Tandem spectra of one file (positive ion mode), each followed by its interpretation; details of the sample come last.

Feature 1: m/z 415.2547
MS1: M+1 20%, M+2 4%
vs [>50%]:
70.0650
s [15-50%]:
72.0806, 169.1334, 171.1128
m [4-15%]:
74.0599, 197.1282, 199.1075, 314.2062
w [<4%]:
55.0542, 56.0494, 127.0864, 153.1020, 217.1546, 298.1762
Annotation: Likely formula C19H34N4O6 ([M+H]+, ion C19H35N4O6+). Likely class: Polypeptides. Retention time: 5.7 min. CE 50.
Candidates for C19H34N4O6 [M+H]+, with the chance of each: CC(C)C(NC(=O)C(NC(=O)C1CCCN1C(=O)C(N)C(C)O)C(C)C)C(=O)O (in silico) 21%; something else 79%
Annotated peaks: m/z 70.0650 C4H8N+; m/z 72.0806 C4H10N+; m/z 74.0599 C3H8NO+; m/z 169.1334 C9H17N2O+; m/z 171.1128 C8H15N2O2+; m/z 197.1282 C10H17N2O2+; m/z 199.1075 C9H15N2O3+; m/z 314.2062 C15H28N3O4+

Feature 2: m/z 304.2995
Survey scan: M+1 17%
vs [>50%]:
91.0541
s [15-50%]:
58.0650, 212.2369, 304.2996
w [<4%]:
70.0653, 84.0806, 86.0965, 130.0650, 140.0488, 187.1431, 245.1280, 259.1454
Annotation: Composition C21H38N+; not identified further. Likely class: Benzene and substituted derivatives. Retention time: 5.6 min. CE 50.
Annotated peaks: m/z 58.0650 C3H8N+; m/z 91.0541 C7H7+; m/z 212.2369 C14H30N+; m/z 304.2996 C21H38N+ precursor

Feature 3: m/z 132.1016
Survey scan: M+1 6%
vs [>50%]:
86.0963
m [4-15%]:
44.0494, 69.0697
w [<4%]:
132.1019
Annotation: [M+H]+ of C6H13NO2. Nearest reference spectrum Leucine, CC(C)CC(N)C(=O)O; the fit is partial, so an isomer is as likely. The isomer Norleucine (CCCCC(N)C(=O)O) fits about as well. Compound class: Carboxylic acids and derivatives. Retention time: 5.6 min. CE 50.
Annotated peaks: m/z 44.0494 C2H6N+; m/z 69.0697 C5H9+; m/z 86.0963 C5H12N+; m/z 132.1019 C6H14NO2+ precursor

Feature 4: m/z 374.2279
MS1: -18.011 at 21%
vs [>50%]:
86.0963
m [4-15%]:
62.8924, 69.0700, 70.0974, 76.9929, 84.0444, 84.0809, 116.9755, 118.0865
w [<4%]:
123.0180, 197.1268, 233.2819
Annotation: Likely formula C17H31N3O6 ([M+H]+, ion C17H32N3O6+). Retention time: 5.6 min. CE 50.
Candidates for C17H31N3O6 [M+H]+, with the chance of each: Ile-Ile-Glu, CCC(C)C(N)C(=O)NC(C(=O)NC(CCC(=O)O)C(=O)O)C(C)CC 12%; Ile-Leu-Glu, CCC(C)C(N)C(=O)NC(CC(C)C)C(=O)NC(CCC(=O)O)C(=O)O 5%; Ile-Glu-Ile, CCC(C)C(N)C(=O)NC(CCC(=O)O)C(=O)NC(C(=O)O)C(C)CC 5%; Leu-Leu-Glu, CC(C)CC(N)C(=O)NC(CC(C)C)C(=O)NC(CCC(=O)O)C(=O)O 4%; something else 74%
Annotated peaks: m/z 69.0700 C5H9+; m/z 84.0444 C4H6NO+; m/z 84.0809 C5H10N+; m/z 86.0963 C5H12N+; m/z 118.0865 C5H12NO2+

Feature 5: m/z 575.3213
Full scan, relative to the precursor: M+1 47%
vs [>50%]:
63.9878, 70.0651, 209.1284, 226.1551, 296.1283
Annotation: No confident match or formula. Retention time: 5.6 min. CE 50.

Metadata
Sample origin: Escherichia coli
Acquired on: Thermo Orbitrap Exploris 240
Strain: clinical isolate
Time: 4 h
Dose: 4x MIC
Material: culture supernatant
Title: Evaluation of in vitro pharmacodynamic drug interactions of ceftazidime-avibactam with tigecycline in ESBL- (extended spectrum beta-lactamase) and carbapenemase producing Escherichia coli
